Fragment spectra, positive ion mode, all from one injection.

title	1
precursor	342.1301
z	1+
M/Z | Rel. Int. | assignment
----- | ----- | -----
227.067 | 3 | 
199.072 | 3 | 
181.061 | 10 | C8H9N2O3+
139.051 | 3 | 
117.074 | 5 | 
116.071 | 100 | C5H10NO2+
88.039 | 4 | 
84.081 | 2 | 
84.045 | 4 | C4H6NO+
70.065 | 21 | C4H8N+
END
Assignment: Likely formula C14H19N3O7 ([M+H]+, ion C14H20N3O7+). Estimated probability 0.90. RT 0.6 min.
Structure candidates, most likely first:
- O=C(O)CC(NC(=O)C1CCC(=O)N1)C(=O)N1CCCC1C(=O)O as [M+H]+ (in silico), p=21%
- Glu-Asp-Pro, NC(CCC(=O)O)C(=O)NC(CC(=O)O)C(=O)N1CCCC1C(=O)O as [M+H-H2O]+, p=3%
- something else, p=76%

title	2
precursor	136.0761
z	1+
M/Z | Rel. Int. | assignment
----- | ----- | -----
136.076 | 91 | C8H10NO+ precursor
128.951 | 6 | 
119.049 | 61 | C8H7O+ (NH3 lost)
110.035 | 10 | 
96.045 | 6 | C5H6NO+ (C3H4 lost)
95.060 | 14 | 
94.040 | 8 | 
92.058 | 7 | 
91.054 | 100 | C7H7+ (CH3NO lost)
87.100 | 7 | 
END
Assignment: Ion formula C8H10NO+; adduct and structure open. May be an in-source fragment. Estimated probability 1.00. RT 0.3 min.

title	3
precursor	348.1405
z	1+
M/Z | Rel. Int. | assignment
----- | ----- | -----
231.061 | 44 | C8H11N2O6+
229.118 | 20 | C10H17N2O4+
185.056 | 48 | C7H9N2O4+
158.045 | 36 | C6H8NO4+
130.050 | 30 | C5H8NO3+
118.086 | 38 | C5H12NO2+
88.039 | 61 | C3H6NO2+
86.097 | 71 | C5H12N+
72.081 | 100 | C4H10N+
70.029 | 21 | C3H4NO+
END
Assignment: Likely formula C13H21N3O8 ([M+H]+, ion C13H22N3O8+). Estimated probability 0.99. RT 0.4 min.
Structure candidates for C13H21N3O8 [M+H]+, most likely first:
- Asp-Asp-Val, CC(C)C(NC(=O)C(CC(=O)O)NC(=O)C(N)CC(=O)O)C(=O)O, p=47%
- something else, p=53%

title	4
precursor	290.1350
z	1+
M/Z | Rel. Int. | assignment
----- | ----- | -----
226.119 | 53 | C10H16N3O3+ (CH2O2 + H2O lost)
175.108 | 19 | C7H15N2O3+
173.056 | 31 | C6H9N2O4+
145.061 | 42 | C5H9N2O3+
129.102 | 29 | C6H13N2O+
127.051 | 36 | C5H7N2O2+
118.086 | 62 | C5H12NO2+
84.081 | 12 | C5H10N+
72.081 | 100 | C4H10N+
70.029 | 33 | C3H4NO+
END
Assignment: Likely formula C11H19N3O6 ([M+H]+, ion C11H20N3O6+). Estimated probability 0.99. RT 0.4 min.
Structure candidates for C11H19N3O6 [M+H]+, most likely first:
- Asp-Gly-Val, CC(C)C(NC(=O)CNC(=O)C(N)CC(=O)O)C(=O)O, p=14%
- CC(C)C(NC(=O)CNC(=O)CC(N)C(=O)O)C(=O)O (in silico), p=4%
- something else, p=82%

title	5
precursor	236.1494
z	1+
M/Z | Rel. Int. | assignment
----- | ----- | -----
201.113 | 22 | C10H17O4+ (H2O + NH3 lost)
183.102 | 33 | C10H15O3+ (2 H2O + NH3 lost)
165.091 | 42 | C10H13O2+ (H9NO3 lost)
155.107 | 94 | C9H15O2+ (CH7NO3 lost)
147.081 | 19 | C10H11O+ (H11NO4 lost)
137.097 | 26 | C9H13O+ (CH9NO4 lost)
127.076 | 19 | C7H11O2+
109.101 | 41 | C8H13+
97.065 | 100 | C6H9O+
95.086 | 43 | C7H11+
END
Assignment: Likely formula C10H18O5 ([M+NH4]+, ion C10H22NO5+). Estimated probability 0.99. RT 0.5 min.

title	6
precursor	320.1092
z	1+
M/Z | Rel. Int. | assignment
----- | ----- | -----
257.114 | 19 | 
187.108 | 25 | C8H15N2O3+
147.113 | 43 | C6H15N2O2+
130.087 | 37 | C6H12NO2+
130.050 | 20 | C5H8NO3+
129.103 | 20 | C6H13N2O+
112.051 | 34 | C4H6N3O+
84.081 | 100 | C5H10N+
72.081 | 28 | C4H10N+
70.065 | 25 | C4H8N+
END
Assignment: Likely formula C11H17N3O8 ([M+H]+, ion C11H18N3O8+). Estimated probability 0.99. RT 0.3 min.
Structure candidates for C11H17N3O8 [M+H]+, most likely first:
- Asp-Gly-Glu, NC(CC(=O)O)C(=O)NCC(=O)NC(CCC(=O)O)C(=O)O, p=26%
- something else, p=74%

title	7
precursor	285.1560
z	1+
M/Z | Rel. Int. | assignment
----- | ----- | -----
285.156 | 100 | C12H21N4O4+ precursor
267.145 | 10 | C12H19N4O3+ (H2O lost)
243.145 | 24 | C10H19N4O3+ (C2H2O lost)
180.113 | 50 | C9H14N3O+
158.081 | 5 | C7H12NO3+
153.041 | 5 | C5H5N4O2+
128.082 | 11 | C5H10N3O+
116.071 | 11 | C5H10NO2+
70.065 | 19 | C4H8N+
58.066 | 10 | C3H8N+
END
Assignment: Likely formula C12H20N4O4 ([M+H]+, ion C12H21N4O4+). Class: Carboxylic acids and derivatives. Estimated probability 0.83. RT 0.4 min.

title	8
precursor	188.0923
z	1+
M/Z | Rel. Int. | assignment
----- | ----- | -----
170.081 | 20 | C8H12NO3+ (H2O lost)
142.087 | 19 | C7H12NO2+ (CH2O2 lost)
129.055 | 23 | C6H9O3+ (C2H5NO lost)
128.071 | 24 | C6H10NO2+ (C2H4O2 lost)
125.060 | 23 | C7H9O2+ (CH5NO2 lost)
111.044 | 100 | C6H7O2+ (C2H7NO2 lost)
100.076 | 19 | C5H10NO+ (C3H4O3 lost)
86.097 | 24 | C5H12N+
84.081 | 18 | C5H10N+
60.045 | 18 | C2H6NO+
END
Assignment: Ion formula C8H14NO4+; adduct and structure open. Estimated probability 0.99. RT 0.5 min.

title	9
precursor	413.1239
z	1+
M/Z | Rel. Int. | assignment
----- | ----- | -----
285.123 | 6 | 
166.087 | 6 | C9H12NO2+
162.022 | 6 | C5H8NO3S+
137.066 | 5 | 
136.062 | 100 | C5H6N5+
130.050 | 9 | C5H8NO3+
120.081 | 6 | C8H10N+
97.029 | 21 | C5H5O2+
84.081 | 14 | C5H10N+
70.065 | 6 | C4H8N+
END
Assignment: Likely formula C15H20N6O6S ([M+H]+, ion C15H21N6O6S+). Class: 5'-deoxyribonucleosides. Estimated probability 0.94. RT 0.5 min.
Structure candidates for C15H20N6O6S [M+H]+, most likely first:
- CC(=O)NC(CSCC1OC(n2cnc3c(N)ncnc32)C(O)C1O)C(=O)O (in silico), p=22%
- something else, p=78%

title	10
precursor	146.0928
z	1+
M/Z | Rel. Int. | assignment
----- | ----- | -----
146.093 | 87 | C5H12N3O2+ precursor
130.087 | 34 | 
130.050 | 72 | 
104.071 | 18 | C4H10NO2+ (CH2N2 lost)
102.055 | 18 | C4H8NO2+ (CH4N2 lost)
87.044 | 51 | C4H7O2+ (CH5N3 lost)
86.060 | 32 | C4H8NO+ (CH4N2O lost)
84.081 | 84 | 
84.045 | 100 | C4H6NO+ (CH6N2O lost)
72.081 | 15 | C4H10N+ (CH2N2O2 lost)
END
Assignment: Likely formula C5H11N3O2 ([M+H]+, ion C5H12N3O2+). Estimated probability 0.98. RT 0.3 min.
Structure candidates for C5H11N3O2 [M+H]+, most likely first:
- 4-guanidinobutanoic acid, NC(N)=NCCCC(=O)O, p=29%
- something else, p=71%

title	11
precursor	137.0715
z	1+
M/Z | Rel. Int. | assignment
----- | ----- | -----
137.071 | 100 | C7H9N2O+ precursor
128.951 | 25 | 
120.045 | 9 | C7H6NO+ (NH3 lost)
113.964 | 11 | 
111.056 | 12 | C5H7N2O+ (C2H2 lost)
110.060 | 13 | C6H8NO+ (HCN lost)
96.045 | 19 | C5H6NO+ (C2H3N lost)
95.060 | 31 | C5H7N2+ (C2H2O lost)
81.070 | 11 | C6H9+ (CN2O lost)
55.935 | 14 | 
END
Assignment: Ion formula C7H9N2O+; adduct and structure open. Estimated probability 0.91. RT 0.1 min.

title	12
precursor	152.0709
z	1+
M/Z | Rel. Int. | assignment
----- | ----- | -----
152.071 | 84 | C8H10NO2+ precursor
128.020 | 7 | 
125.079 | 9 | 
124.076 | 100 | C7H10NO+ (CO lost)
110.060 | 5 | C6H8NO+ (C2H2O lost)
106.065 | 4 | C7H8N+ (CH2O2 lost)
100.024 | 3 | 
89.060 | 3 | 
59.073 | 7 | 
58.066 | 5 | 
END
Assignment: Likely formula C8H9NO2 ([M+H]+, ion C8H10NO2+). Class: Pyridines and derivatives. Estimated probability 0.93. RT 0.4 min.

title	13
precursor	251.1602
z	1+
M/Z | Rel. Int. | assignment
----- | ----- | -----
251.160 | 56 | C10H23N2O5+ precursor
234.134 | 6 | C10H20NO5+ (NH3 lost)
233.149 | 10 | C10H21N2O4+ (H2O lost)
216.123 | 28 | C10H18NO4+ (H2O + NH3 lost)
215.139 | 16 | C10H19N2O3+ (2 H2O lost)
198.113 | 27 | C10H16NO3+ (2 H2O + NH3 lost)
89.107 | 7 | C4H13N2+
84.081 | 11 | C5H10N+
73.084 | 5 | 
72.081 | 100 | C4H10N+
END
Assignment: Likely formula C10H22N2O5 ([M+H]+, ion C10H23N2O5+). Class: Organooxygen compounds. Estimated probability 0.98. RT 0.2 min.
Structure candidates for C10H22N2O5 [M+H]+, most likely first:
- NCCCCNCC(=O)C(O)C(O)C(O)CO (in silico), p=5%
- NCCCCNC1C(O)OC(CO)C(O)C1O (in silico), p=4%
- NCCCCNCC1(O)OC(CO)C(O)C1O (in silico), p=4%
- NCCCCNC(C=O)C(O)C(O)C(O)CO (in silico), p=3%
- something else, p=84%

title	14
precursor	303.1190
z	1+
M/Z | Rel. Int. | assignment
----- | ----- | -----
303.119 | 43 | C12H19N2O7+ precursor
257.113 | 100 | C11H17N2O5+ (CH2O2 lost)
239.103 | 13 | C11H15N2O4+ (CH2O2 + H2O lost)
194.082 | 31 | C10H12NO3+
189.124 | 24 | C8H17N2O3+
176.071 | 13 | C10H10NO2+
147.113 | 26 | C6H15N2O2+
86.097 | 14 | C5H12N+
84.081 | 62 | C5H10N+
72.081 | 28 | C4H10N+
END
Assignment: Likely formula C12H18N2O7 ([M+H]+, ion C12H19N2O7+). Class: Carboxylic acids and derivatives. Estimated probability 0.83. RT 0.3 min.

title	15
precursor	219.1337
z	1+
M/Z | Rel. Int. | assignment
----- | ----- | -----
219.134 | 22 | C9H19N2O4+ precursor
173.129 | 84 | C8H17N2O2+ (CH2O2 lost)
132.102 | 100 | C6H14NO2+ (C3H5NO2 lost)
121.065 | 18 | C8H9O+ (CH10N2O3 lost)
120.081 | 16 | C8H10N+ (CH9NO4 lost)
103.039 | 32 | C4H7O3+
88.039 | 27 | C3H6NO2+
87.044 | 14 | C4H7O2+
86.097 | 85 | C5H12N+
60.045 | 95 | C2H6NO+
END
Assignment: Likely formula C9H18N2O4 ([M+H]+, ion C9H19N2O4+). Class: Carboxylic acids and derivatives. Estimated probability 1.00. RT 0.5 min.
Structure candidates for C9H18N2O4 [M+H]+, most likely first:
- Serylleucine, CC(C)CC(NC(=O)C(N)CO)C(=O)O, p=20%
- Ser-Ile, CCC(C)C(NC(=O)C(N)CO)C(=O)O, p=18%
- something else, p=62%

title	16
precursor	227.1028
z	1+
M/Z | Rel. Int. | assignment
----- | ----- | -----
227.103 | 31 | C10H15N2O4+ precursor
209.165 | 4 | 
209.092 | 12 | C10H13N2O3+ (H2O lost)
181.097 | 15 | C9H13N2O2+ (CH2O2 lost)
117.074 | 6 | 
116.071 | 100 | C5H10NO2+
100.112 | 17 | 
97.065 | 11 | C6H9O+
84.045 | 49 | C4H6NO+
70.066 | 41 | C4H8N+
END
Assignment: Likely formula C10H14N2O4 ([M+H]+, ion C10H15N2O4+). Class: Carboxylic acids and derivatives. Estimated probability 0.93. RT 0.6 min.

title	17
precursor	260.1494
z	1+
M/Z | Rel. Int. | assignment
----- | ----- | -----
203.112 | 12 | 
202.108 | 100 | C9H16NO4+ (C3H6O lost)
156.102 | 79 | C8H14NO2+
146.045 | 18 | C5H8NO4+
130.087 | 11 | C6H12NO2+
129.103 | 13 | 
86.097 | 55 | C5H12N+
84.081 | 40 | C5H10N+
84.045 | 8 | C4H6NO+
70.066 | 12 | C4H8N+
END
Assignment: Likely formula C12H21NO5 ([M+H]+, ion C12H22NO5+). Class: Carboxylic acids and derivatives. Estimated probability 0.93. RT 0.5 min.

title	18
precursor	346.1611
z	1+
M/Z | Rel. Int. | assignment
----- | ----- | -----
304.151 | 10 | C12H22N3O6+ (C2H2O lost)
282.145 | 17 | C13H20N3O4+ (CH2O2 + H2O lost)
258.145 | 14 | C11H20N3O4+ (C3H4O3 lost)
240.135 | 22 | C11H18N3O3+
199.108 | 12 | C9H15N2O3+
189.124 | 100 | C8H17N2O3+
137.060 | 10 | C8H9O2+
129.103 | 20 | C6H13N2O+
84.081 | 72 | C5H10N+
72.081 | 16 | C4H10N+
END
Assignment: Likely formula C14H23N3O7 ([M+H]+, ion C14H24N3O7+). Estimated probability 0.96. RT 0.5 min.

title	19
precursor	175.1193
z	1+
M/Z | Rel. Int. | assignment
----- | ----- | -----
175.119 | 97 | C6H15N4O2+ precursor
158.093 | 24 | C6H12N3O2+ (NH3 lost)
130.098 | 29 | C5H12N3O+ (CH3NO lost)
117.055 | 5 | 
116.071 | 77 | C5H10NO2+ (CH5N3 lost)
112.087 | 9 | C5H10N3+ (CH5NO2 lost)
112.076 | 6 | 
72.081 | 6 | C4H10N+
70.065 | 100 | C4H8N+
60.056 | 83 | 
END
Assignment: Level 2: Arginine | C6H14N4O2 | [M+H]+ | N=C(N)NCCCC(N)C(=O)O. (Organic acids and derivatives / Carboxylic acids and derivatives). RT 0.2 min.

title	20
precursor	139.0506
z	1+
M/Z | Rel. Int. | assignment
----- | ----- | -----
139.051 | 72 | C6H7N2O2+ precursor
121.040 | 100 | C6H5N2O+ (H2O lost)
112.040 | 37 | C5H6NO2+ (HCN lost)
111.969 | 16 | 
98.060 | 8 | 
95.060 | 9 | C5H7N2+ (CO2 lost)
93.045 | 8 | C5H5N2+ (CH2O2 lost)
82.945 | 9 | 
80.948 | 52 | 
74.097 | 17 | 
END
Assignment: Likely formula C6H6N2O2 ([M+H]+, ion C6H7N2O2+). Estimated probability 0.96. RT 0.3 min.
Structure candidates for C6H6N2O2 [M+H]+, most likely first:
- 2-aminonicotinic acid, Nc1ncccc1C(=O)O, p=8%
- Urocanic acid, O=C(O)C=Cc1cnc[nH]1, p=8%
- something else, p=84%

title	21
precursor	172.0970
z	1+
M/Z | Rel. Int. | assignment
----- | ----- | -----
172.097 | 19 | C8H14NO3+ precursor
154.086 | 11 | C8H12NO2+ (H2O lost)
149.941 | 9 | 
148.977 | 6 | 
130.087 | 12 | C6H12NO2+ (C2H2O lost)
113.060 | 6 | C6H9O2+ (C2H5NO lost)
112.076 | 100 | C6H10NO+ (C2H4O2 lost)
100.112 | 10 | C6H14N+ (C2O3 lost)
95.049 | 6 | C6H7O+ (C2H7NO2 lost)
71.049 | 9 | C4H7O+
END
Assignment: Ion formula C8H14NO3+; adduct and structure open. Estimated probability 1.00. RT 0.5 min.

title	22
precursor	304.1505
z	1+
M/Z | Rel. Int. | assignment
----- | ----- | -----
304.150 | 25 | C12H22N3O6+ precursor
287.124 | 9 | C12H19N2O6+ (NH3 lost)
262.140 | 11 | C10H20N3O5+ (C2H2O lost)
240.134 | 14 | C11H18N3O3+ (CH2O2 + H2O lost)
227.103 | 13 | C10H15N2O4+ (C2H7NO2 lost)
216.135 | 14 | C9H18N3O3+ (C3H4O3 lost)
199.108 | 17 | C9H15N2O3+
147.113 | 63 | C6H15N2O2+
130.087 | 31 | C6H12NO2+
84.081 | 100 | C5H10N+
END
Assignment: Likely formula C12H21N3O6 ([M+H]+, ion C12H22N3O6+). Class: Carboxylic acids and derivatives. Estimated probability 0.98. RT 0.3 min.

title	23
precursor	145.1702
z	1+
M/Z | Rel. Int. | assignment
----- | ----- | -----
145.170 | 5 | C8H21N2+ precursor
122.019 | 40 | 
121.966 | 10 | 
115.119 | 5 | 
101.116 | 10 | 
100.112 | 100 | C6H14N+ (C2H7N lost)
100.076 | 5 | 
84.960 | 8 | 
72.081 | 11 | C4H10N+ (C4H11N lost)
58.066 | 6 | C3H8N+ (C5H13N lost)
END
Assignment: Likely formula C8H20N2 ([M+H]+, ion C8H21N2+). Class: Organonitrogen compounds. Estimated probability 0.93. RT 0.1 min.

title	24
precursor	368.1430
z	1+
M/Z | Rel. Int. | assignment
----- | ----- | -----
368.143 | 81 | C14H23N3NaO7+ precursor
211.106 | 100 | C8H16N2NaO3+
180.027 | 19 | C6H7NNaO4+
166.087 | 91 | C9H12NO2+
151.084 | 32 | C6H12N2NaO+
136.076 | 21 | C8H10NO+
130.087 | 37 | C6H12NO2+
120.081 | 84 | C8H10N+
84.081 | 51 | C5H10N+
70.065 | 13 | C4H8N+
END
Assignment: Likely formula C14H23N3O7 ([M+Na]+, ion C14H23N3NaO7+). Estimated probability 0.91. RT 0.5 min.
Structure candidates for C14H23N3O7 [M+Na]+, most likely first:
- CC(=O)NCCCCC(NC(=O)C(CC(=O)O)NC(C)=O)C(=O)O (in silico), p=15%
- something else, p=85%

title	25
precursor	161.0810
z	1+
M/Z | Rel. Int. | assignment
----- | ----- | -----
126.063 | 9 | 
125.060 | 100 | C7H9O2+ (2 H2O lost)
113.964 | 11 | 
103.039 | 22 | C4H7O3+ (C3H6O lost)
101.060 | 24 | C5H9O2+ (C2H4O2 lost)
100.076 | 47 | 
97.065 | 36 | C6H9O+ (CH2O2 + H2O lost)
83.049 | 21 | C5H7O+ (C2H6O3 lost)
59.050 | 10 | C3H7O+
55.055 | 82 | C4H7+
END
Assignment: Likely formula C7H12O4 ([M+H]+, ion C7H13O4+). Estimated probability 0.99. RT 0.5 min.
Structure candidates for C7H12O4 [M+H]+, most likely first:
- 3-hydroxy-3-methyl-5-oxohexanoic acid, CC(=O)CC(C)(O)CC(=O)O, p=10%
- 4-hydroxy-6-oxoheptanoic acid, CC(=O)CC(O)CCC(=O)O (in silico), p=3%
- something else, p=87%

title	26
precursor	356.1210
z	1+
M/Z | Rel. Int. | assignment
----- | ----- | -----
225.083 | 7 | 
224.078 | 100 | C8H10N5O3+
206.068 | 4 | 
178.073 | 64 | C7H8N5O+
136.076 | 5 | C8H10NO+
129.103 | 5 | C6H13N2O+
116.071 | 4 | 
84.081 | 17 | C5H10N+
84.045 | 4 | C4H6NO+
70.065 | 8 | C4H8N+
END
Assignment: Likely formula C13H17N5O7 ([M+H]+, ion C13H18N5O7+). Class: Purine nucleosides. Estimated probability 0.98. RT 0.5 min.
Structure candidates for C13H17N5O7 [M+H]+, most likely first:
- CC(Nc1nc(O)c2ncn(C3OC(CO)C(O)C3O)c2n1)C(=O)O, p=39%
- CC(C(=O)O)C12N=CN(C3OC(CO)C(O)C3O)C1=NC(=N)NC2=O, p=4%
- something else, p=57%

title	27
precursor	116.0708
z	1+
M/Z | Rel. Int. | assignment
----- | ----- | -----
116.071 | 30 | C5H10NO2+ precursor
72.081 | 53 | C4H10N+ (CO2 lost)
71.069 | 5 | 
70.065 | 100 | C4H8N+ (CH2O2 lost)
55.055 | 4 | C4H7+ (CH3NO2 lost)
END
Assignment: Ion formula C5H10NO2+; adduct and structure open. Class: Carboxylic acids and derivatives. May be an in-source fragment. Estimated probability 1.00. RT 0.3 min.

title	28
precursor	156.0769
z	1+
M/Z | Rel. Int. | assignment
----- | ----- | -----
156.077 | 19 | C6H10N3O2+ precursor
138.055 | 7 | 
124.938 | 15 | 
111.075 | 6 | 
111.055 | 3 | 
110.072 | 100 | C5H8N3+ (CH2O2 lost)
95.060 | 7 | C5H7N2+ (CH3NO2 lost)
85.076 | 2 | 
83.061 | 3 | 
79.021 | 8 | 
END
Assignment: Ion formula C6H10N3O2+; adduct and structure open. Class: Carboxylic acids and derivatives. May be an in-source fragment. Estimated probability 1.00. RT 0.3 min.

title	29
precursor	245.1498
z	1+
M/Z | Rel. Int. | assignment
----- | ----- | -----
245.150 | 93 | C11H21N2O4+ precursor
228.134 | 56 | 
183.113 | 48 | C9H15N2O2+ (C2H6O2 lost)
132.066 | 38 | C5H10NO3+
116.071 | 40 | C5H10NO2+
86.097 | 100 | C5H12N+
84.081 | 44 | C5H10N+
84.045 | 48 | C4H6NO+
72.081 | 51 | C4H10N+
70.065 | 42 | C4H8N+
END
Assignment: Likely formula C11H20N2O4 ([M+H]+, ion C11H21N2O4+). Class: Carboxylic acids and derivatives. Estimated probability 0.96. RT 0.3 min.
Structure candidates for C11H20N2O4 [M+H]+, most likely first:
- CC(C)CC(N)C(=O)N1CC(O)CC1C(=O)O, p=6%
- isoleucyl-hydroxyproline, CCC(C)C(N)C(=O)N1CC(O)CC1C(=O)O, p=4%
- something else, p=90%

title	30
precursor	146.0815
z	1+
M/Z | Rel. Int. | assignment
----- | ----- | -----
129.074 | 4 | 
129.055 | 4 | C6H9O3+ (NH3 lost)
128.071 | 56 | C6H10NO2+ (H2O lost)
111.044 | 39 | C6H7O2+ (H2O + NH3 lost)
101.079 | 6 | 
101.060 | 10 | C5H9O2+ (CH3NO lost)
100.076 | 100 | C5H10NO+ (CH2O2 lost)
84.081 | 6 | 
82.065 | 8 | C5H8N+ (CH2O2 + H2O lost)
57.070 | 6 | 
END
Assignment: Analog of adipic acid (O=C(O)CCCCC(=O)O); mass difference -0.9840, +HN -O. Ion C6H12NO3+, neutral C6H11NO3. Probably O replaced by NH (such as acid to amide); the site is not known. The formula is firmer than the structure. RT 0.4 min.

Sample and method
Sample origin: Mus musculus
Mass spectrometer: Q Exactive
Preparation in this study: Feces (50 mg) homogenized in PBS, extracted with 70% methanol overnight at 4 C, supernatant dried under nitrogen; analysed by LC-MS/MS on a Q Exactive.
Material: feces
Project: Mono-Colonized GF Reporter Mice
